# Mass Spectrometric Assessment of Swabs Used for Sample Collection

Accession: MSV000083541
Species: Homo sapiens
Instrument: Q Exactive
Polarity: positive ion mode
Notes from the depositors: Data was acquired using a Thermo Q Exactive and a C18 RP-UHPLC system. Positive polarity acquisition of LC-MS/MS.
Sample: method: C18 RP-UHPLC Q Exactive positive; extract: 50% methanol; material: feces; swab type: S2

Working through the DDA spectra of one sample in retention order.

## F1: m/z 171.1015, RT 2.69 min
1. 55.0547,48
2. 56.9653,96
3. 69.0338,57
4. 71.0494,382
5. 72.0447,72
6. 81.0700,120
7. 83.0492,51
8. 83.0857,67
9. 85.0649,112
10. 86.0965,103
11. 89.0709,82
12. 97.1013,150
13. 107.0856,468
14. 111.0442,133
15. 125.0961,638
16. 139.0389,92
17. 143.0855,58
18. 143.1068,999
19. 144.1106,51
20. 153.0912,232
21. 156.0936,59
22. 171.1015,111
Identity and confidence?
Formula only (level 4): ion C9H15O3+; adduct uncertain.

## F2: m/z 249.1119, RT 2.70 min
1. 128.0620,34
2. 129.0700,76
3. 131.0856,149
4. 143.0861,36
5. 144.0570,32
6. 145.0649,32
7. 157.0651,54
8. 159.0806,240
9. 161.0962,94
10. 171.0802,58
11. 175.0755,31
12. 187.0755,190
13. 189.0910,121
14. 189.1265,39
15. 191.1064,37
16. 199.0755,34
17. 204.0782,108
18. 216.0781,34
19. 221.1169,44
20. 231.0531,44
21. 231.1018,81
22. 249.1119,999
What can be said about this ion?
Main product ions: 187.0755 C12H11O2+, 159.0806 C11H11O+. Ion formula C14H17O4+; adduct and structure open. Estimated probability 1.00.

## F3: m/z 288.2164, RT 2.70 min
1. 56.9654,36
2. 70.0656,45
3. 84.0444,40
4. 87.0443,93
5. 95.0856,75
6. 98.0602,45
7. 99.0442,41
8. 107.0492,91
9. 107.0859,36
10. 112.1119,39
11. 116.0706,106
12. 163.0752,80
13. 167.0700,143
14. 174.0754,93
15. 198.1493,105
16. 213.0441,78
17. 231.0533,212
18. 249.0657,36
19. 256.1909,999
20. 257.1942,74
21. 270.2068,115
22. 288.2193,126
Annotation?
Fragment formulas: 270.2068 C15H28NO3+, 256.1909 C14H26NO3+, 116.0706 C5H10NO2+. Ion formula C15H30NO4+; adduct and structure open. Estimated probability 1.00.

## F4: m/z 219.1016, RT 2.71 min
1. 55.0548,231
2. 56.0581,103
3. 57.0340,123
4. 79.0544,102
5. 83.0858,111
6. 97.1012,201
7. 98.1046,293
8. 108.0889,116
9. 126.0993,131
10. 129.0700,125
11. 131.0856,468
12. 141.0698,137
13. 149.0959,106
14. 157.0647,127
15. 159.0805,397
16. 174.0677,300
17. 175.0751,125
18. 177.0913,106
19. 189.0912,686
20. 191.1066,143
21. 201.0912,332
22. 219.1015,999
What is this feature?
Fragment formulas: 201.0912 C13H13O2+, 191.1066 C12H15O2+, 189.0912 C12H13O2+, 159.0805 C11H11O+, 131.0856 C10H11+, 55.0548 C4H7+. Ion formula C13H15O3+; adduct and structure open. Estimated probability 1.00.

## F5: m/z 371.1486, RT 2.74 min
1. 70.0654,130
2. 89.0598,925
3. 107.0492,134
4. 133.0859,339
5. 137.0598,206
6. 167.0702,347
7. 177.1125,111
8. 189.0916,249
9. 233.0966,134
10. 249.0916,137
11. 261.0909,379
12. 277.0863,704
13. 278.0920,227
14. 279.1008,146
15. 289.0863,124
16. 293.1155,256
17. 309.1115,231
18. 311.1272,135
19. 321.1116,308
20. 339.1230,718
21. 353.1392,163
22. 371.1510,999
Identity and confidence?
Main product ions: 339.1230 C20H19O5+, 277.0863 C18H13O3+, 261.0909 C18H13O2+, 167.0702 C9H11O3+. Precursor ion composition C21H23O6+; no structure assigned.

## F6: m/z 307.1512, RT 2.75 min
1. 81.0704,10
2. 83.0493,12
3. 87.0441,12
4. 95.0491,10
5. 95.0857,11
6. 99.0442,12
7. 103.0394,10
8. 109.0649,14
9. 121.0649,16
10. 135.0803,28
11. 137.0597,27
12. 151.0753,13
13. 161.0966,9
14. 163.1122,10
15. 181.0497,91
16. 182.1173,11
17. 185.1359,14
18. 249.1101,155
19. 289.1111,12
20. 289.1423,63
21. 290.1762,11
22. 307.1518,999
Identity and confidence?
Main product ions: 289.1423 C15H22NaO4+, 249.1101 C12H18NaO4+, 181.0497 C9H9O4+, 135.0803 C9H11O+. Ion C15H24NaO5+, likely [M+Na]+ of C15H24O5; structure open. Estimated probability 0.96.

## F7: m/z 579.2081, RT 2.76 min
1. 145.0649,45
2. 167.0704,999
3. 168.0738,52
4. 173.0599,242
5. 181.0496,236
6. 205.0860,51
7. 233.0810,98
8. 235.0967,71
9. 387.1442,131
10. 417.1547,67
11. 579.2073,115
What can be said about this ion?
Assigned ions: 173.0599 C11H9O2+, 167.0704 C9H11O3+. Ion formula C28H35O13+; adduct and structure open. Likely class: Lignan glycosides. Estimated probability 1.00.
Candidates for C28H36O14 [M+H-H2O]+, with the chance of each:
  COc1cc(C2OCC3(OC4OC(CO)C(O)C(O)C4O)C(c4cc(OC)c(O)c(OC)c4)OCC23)cc(OC)c1O, p=15%
  something else, p=85%

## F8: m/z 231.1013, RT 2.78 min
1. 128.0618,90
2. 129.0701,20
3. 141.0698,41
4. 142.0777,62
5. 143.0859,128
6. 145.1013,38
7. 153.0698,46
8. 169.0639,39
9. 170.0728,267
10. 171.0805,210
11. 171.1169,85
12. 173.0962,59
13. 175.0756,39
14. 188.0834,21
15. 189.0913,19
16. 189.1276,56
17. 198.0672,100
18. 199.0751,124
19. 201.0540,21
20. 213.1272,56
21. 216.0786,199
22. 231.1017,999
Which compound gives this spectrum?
Main product ions: 199.0751 C13H11O2+, 171.0805 C12H11O+, 143.0859 C11H11+. Ion formula C14H15O3+; adduct and structure open. Estimated probability 1.00.

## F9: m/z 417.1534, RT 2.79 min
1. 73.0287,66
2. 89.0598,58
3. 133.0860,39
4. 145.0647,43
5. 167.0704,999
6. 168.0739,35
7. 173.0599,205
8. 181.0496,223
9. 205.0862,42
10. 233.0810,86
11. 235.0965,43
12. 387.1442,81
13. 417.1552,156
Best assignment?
Fragments: 181.0496 C9H9O4+, 173.0599 C11H9O2+, 167.0704 C9H11O3+. Ion formula C22H25O8+; adduct and structure open. Likely class: Furanoid lignans. Estimated probability 0.99.
Candidates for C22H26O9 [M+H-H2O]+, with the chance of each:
  Ciwujiatone, COc1cc(C(=O)C2COC(c3cc(OC)c(O)c(OC)c3)C2CO)cc(OC)c1O, p=20%
  something else, p=80%

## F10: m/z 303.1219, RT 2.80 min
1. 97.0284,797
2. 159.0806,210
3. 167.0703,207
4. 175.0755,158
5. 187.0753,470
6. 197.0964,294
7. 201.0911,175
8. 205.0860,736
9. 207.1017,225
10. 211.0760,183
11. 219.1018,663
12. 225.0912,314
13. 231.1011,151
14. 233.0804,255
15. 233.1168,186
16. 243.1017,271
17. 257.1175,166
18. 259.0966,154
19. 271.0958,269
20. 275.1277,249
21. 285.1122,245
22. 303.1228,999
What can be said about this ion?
Peaks explained: 225.0912 C15H13O2+, 219.1018 C13H15O3+, 205.0860 C12H13O3+, 197.0964 C14H13O+, 187.0753 C12H11O2+, 97.0284 C5H5O2+. Formula only (level 4): ion C17H19O5+; adduct uncertain.

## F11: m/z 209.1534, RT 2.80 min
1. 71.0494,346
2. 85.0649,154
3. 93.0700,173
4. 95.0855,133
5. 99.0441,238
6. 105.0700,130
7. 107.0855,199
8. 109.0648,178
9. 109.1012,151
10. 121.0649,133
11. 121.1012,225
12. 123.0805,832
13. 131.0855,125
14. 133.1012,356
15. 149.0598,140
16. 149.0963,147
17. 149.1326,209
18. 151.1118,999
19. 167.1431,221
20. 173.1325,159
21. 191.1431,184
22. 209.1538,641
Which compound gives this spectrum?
Peaks explained: 151.1118 C10H15O+, 123.0805 C8H11O+. Ion formula C13H21O2+; adduct and structure open. Estimated probability 1.00.

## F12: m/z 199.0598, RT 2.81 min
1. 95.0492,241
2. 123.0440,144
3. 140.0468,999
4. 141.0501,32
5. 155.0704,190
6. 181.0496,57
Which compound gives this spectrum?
Main product ions: 155.0704 C8H11O3+, 95.0492 C6H7O+. [M+H]+, C9H10O5, COc1cc(C(=O)O)cc(OC)c1O, Syringic acid [level 2]. Compound class: Benzenoids > Benzene and substituted derivatives.

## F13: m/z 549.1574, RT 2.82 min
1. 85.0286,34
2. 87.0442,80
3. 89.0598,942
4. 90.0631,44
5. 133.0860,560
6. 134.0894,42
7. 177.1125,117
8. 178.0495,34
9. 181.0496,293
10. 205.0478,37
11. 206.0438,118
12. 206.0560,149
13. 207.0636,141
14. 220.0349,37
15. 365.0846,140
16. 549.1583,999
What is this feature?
Assigned ions: 365.0846 C15H18NaO9+, 207.0636 C9H12NaO4+, 181.0496 C9H9O4+, 177.1125 C8H17O4+, 133.0860 C6H13O3+, 89.0598 C4H9O2+. Ion C24H30NaO13+, likely [M+Na]+ of C24H30O13; structure open. Likely class: Tannins. Estimated probability 0.93.
Candidates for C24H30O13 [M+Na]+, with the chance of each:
  COc1cc(C(=O)OCC2OC(Oc3c(OC)cc(CO)cc3OC)C(O)C(O)C2O)cc(OC)c1O (in silico), p=17%
  COc1cc(C(=O)OCC2OC(Oc3cc(OC)c(OC)c(OC)c3)C(O)C(O)C2O)cc(OC)c1O, p=5%
  something else, p=78%

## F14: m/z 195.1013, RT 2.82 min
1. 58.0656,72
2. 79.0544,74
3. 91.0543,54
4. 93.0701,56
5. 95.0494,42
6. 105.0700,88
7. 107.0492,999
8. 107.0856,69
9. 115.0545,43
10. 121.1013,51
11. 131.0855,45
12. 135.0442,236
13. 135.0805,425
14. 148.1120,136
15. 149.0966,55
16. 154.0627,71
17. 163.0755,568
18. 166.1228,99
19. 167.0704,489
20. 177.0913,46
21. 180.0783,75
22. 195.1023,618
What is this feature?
Assigned ions: 167.0704 C9H11O3+, 163.0755 C10H11O2+, 135.0805 C9H11O+, 135.0442 C8H7O2+, 107.0492 C7H7O+, 105.0700 C8H9+. Ion formula C11H15O3+; adduct and structure open. Estimated probability 1.00.

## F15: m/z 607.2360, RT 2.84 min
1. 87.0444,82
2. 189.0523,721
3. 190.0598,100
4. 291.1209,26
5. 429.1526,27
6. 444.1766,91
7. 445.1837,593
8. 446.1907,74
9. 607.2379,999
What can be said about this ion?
Assigned ions: 445.1837 C22H30NaO8+, 189.0523 C9H10NaO3+. Ion C28H40NaO13+, likely [M+Na]+ of C28H40O13; structure open. Likely class: Lignan glycosides. Estimated probability 0.96.
Candidates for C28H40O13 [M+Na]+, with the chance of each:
  COc1cc(CC(CO)C(CO)Cc2cc(OC)c(OC3OC(CO)C(O)C(O)C3O)c(OC)c2)cc(OC)c1O, p=45%
  COCC(Cc1cc(OC)c(O)c(OC)c1)C(COC1OC(CO)C(O)C(O)C1O)Cc1cc(O)c(O)c(OC)c1, p=4%
  COc1cc(CC(CO)C(COC2OC(CO)C(O)C(O)C2O)Cc2cc(OC)c(O)c(OC)c2)cc(OC)c1O, p=3%
  something else, p=48%

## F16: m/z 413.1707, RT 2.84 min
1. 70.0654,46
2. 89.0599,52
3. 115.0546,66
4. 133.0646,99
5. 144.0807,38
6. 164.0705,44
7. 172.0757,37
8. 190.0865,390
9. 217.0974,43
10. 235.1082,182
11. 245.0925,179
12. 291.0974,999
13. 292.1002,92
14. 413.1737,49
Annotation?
Fragment formulas: 291.0974 C14H15N2O5+, 235.1082 C12H15N2O3+, 190.0865 C11H12NO2+. Ion C22H25N2O6+, likely [M+H]+ of C22H24N2O6; structure open. Likely class: Carboxylic acids and derivatives. Estimated probability 0.98.
Candidates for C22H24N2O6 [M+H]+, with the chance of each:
  O=C(O)CN1C(=O)C(NC(CC(O)c2ccccc2)C(=O)O)CCc2ccccc21 (in silico), p=19%
  something else, p=81%

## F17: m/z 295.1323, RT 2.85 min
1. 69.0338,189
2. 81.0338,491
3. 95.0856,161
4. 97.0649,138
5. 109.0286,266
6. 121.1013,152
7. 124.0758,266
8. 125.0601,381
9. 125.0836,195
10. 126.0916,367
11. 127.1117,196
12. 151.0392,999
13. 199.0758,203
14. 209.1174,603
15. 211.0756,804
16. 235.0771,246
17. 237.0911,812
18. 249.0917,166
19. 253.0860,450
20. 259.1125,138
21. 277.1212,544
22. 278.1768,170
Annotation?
Peaks explained: 253.0860 C16H13O3+, 237.0911 C16H13O2+, 211.0756 C14H11O2+, 151.0392 C8H7O3+, 125.0601 C7H9O2+, 81.0338 C5H5O+. Ion C19H19O3+, likely [M+H]+ of C19H18O3; structure open. Estimated probability 0.91.
Candidates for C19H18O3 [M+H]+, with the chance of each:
  O=C1C=CCCc2ccc(O)c(c2)-c2cc(ccc2O)CC1, p=31%
  O=C1C=CCCCc2ccc(O)c(c2)-c2cc(ccc2O)C1, p=9%
  something else, p=60%

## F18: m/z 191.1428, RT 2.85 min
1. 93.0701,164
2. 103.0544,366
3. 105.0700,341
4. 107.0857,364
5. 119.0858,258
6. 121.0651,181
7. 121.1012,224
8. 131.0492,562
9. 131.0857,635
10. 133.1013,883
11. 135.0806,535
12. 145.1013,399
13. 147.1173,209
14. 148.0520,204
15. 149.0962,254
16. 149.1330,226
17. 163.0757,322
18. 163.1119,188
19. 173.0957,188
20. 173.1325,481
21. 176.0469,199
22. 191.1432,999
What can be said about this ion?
Main product ions: 133.1013 C10H13+, 131.0857 C10H11+. Ion formula C13H19O+; adduct and structure open. Estimated probability 1.00.

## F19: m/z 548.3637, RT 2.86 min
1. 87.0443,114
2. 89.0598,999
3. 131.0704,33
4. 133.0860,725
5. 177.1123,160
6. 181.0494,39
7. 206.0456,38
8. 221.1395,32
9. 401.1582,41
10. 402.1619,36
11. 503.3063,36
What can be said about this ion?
Peaks explained: 177.1123 C8H17O4+, 133.0860 C6H13O3+, 89.0598 C4H9O2+, 87.0443 C4H7O2+. Ion C24H54NO12+, likely [M+NH4]+ of C24H50O12; structure open. Likely class: Organooxygen compounds. Estimated probability 0.94.
Candidates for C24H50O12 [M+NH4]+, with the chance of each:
  CCOCCOCCOCCOCCOCCOCCOCCOCCOCCOCCOCCO (in silico), p=13%
  something else, p=87%

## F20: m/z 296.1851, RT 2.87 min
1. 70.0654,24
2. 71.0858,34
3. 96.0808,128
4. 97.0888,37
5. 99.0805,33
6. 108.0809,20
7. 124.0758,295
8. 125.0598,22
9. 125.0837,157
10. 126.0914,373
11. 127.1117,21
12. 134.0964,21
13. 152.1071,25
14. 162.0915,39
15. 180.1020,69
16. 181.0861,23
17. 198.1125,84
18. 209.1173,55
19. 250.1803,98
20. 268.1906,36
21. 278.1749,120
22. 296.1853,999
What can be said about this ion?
Peaks explained: 126.0914 C7H12NO+, 124.0758 C7H10NO+, 96.0808 C6H10N+. Ion formula C16H26NO4+; adduct and structure open. Estimated probability 0.99.

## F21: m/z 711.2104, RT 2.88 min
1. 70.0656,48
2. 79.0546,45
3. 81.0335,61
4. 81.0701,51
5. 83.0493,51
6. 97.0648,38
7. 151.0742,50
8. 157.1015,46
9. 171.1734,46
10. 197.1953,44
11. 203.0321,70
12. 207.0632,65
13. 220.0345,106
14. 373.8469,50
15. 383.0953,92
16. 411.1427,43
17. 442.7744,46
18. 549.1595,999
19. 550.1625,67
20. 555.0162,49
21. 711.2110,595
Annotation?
Peaks explained: 383.0953 C15H20NaO10+, 207.0632 C9H12NaO4+, 203.0321 C9H8NaO4+, 83.0493 C5H7O+, 81.0701 C6H9+, 81.0335 C5H5O+. Ion C30H40NaO18+, likely [M+Na]+ of C30H40O18; structure open. Likely class: Tannins. Estimated probability 0.94.
Candidates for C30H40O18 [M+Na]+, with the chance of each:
  COc1cc(OC2OC(COC(=O)c3cc(OC)c(OC4OC(CO)C(O)C(O)C4O)c(OC)c3)C(O)C(O)C2O)cc(OC)c1OC (in silico), p=13%
  COc1cc(C(=O)OCC2OC(Oc3c(OC)cc(CO)cc3OC)C(O)C(O)C2O)cc(OC)c1OC1OC(CO)C(O)C(O)C1O (in silico), p=8%
  something else, p=79%

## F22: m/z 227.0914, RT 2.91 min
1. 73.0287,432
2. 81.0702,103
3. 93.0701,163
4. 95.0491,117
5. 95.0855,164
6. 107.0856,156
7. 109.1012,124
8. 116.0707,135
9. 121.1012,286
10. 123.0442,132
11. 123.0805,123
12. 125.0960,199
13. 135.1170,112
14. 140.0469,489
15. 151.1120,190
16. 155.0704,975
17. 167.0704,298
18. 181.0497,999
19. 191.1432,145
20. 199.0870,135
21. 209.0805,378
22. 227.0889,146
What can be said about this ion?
Fragments: 181.0497 C9H9O4+, 155.0704 C8H11O3+. Ion C11H15O5+, likely [M+H]+ of C11H14O5; structure open. Likely class: Organooxygen compounds. Estimated probability 0.95.
Candidates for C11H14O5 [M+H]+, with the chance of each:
  COc1cc(C(=O)CCO)cc(OC)c1O, p=40%
  something else, p=60%

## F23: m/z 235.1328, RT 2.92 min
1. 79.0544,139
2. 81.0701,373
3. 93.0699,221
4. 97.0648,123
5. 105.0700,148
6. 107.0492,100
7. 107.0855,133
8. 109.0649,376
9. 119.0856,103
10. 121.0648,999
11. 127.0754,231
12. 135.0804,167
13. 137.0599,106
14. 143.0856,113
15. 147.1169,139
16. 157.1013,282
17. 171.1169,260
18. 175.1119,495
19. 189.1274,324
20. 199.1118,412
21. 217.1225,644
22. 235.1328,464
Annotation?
Fragment formulas: 217.1225 C14H17O2+, 175.1119 C12H15O+, 121.0648 C8H9O+. Ion formula C14H19O3+; adduct and structure open. Estimated probability 1.00.

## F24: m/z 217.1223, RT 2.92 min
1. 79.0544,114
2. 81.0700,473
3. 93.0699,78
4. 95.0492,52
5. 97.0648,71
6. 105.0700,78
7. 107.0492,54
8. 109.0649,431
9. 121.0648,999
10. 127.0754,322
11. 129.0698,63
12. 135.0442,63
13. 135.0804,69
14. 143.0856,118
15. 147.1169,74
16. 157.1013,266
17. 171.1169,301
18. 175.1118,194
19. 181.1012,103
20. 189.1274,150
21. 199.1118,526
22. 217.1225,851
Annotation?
Fragment formulas: 199.1118 C14H15O+, 121.0648 C8H9O+, 81.0700 C6H9+. Ion formula C14H17O2+; adduct and structure open. Estimated probability 0.99.

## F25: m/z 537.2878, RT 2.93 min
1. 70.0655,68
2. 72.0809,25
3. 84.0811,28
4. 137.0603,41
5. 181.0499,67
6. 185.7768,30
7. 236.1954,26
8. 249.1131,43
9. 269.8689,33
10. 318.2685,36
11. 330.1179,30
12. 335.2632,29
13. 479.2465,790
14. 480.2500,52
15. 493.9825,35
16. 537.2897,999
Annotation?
Ion C23H46NaO12+, likely [M+Na]+ of C23H46O12; structure open. Another ion of the same compound would help confirm this. Estimated probability 0.92.
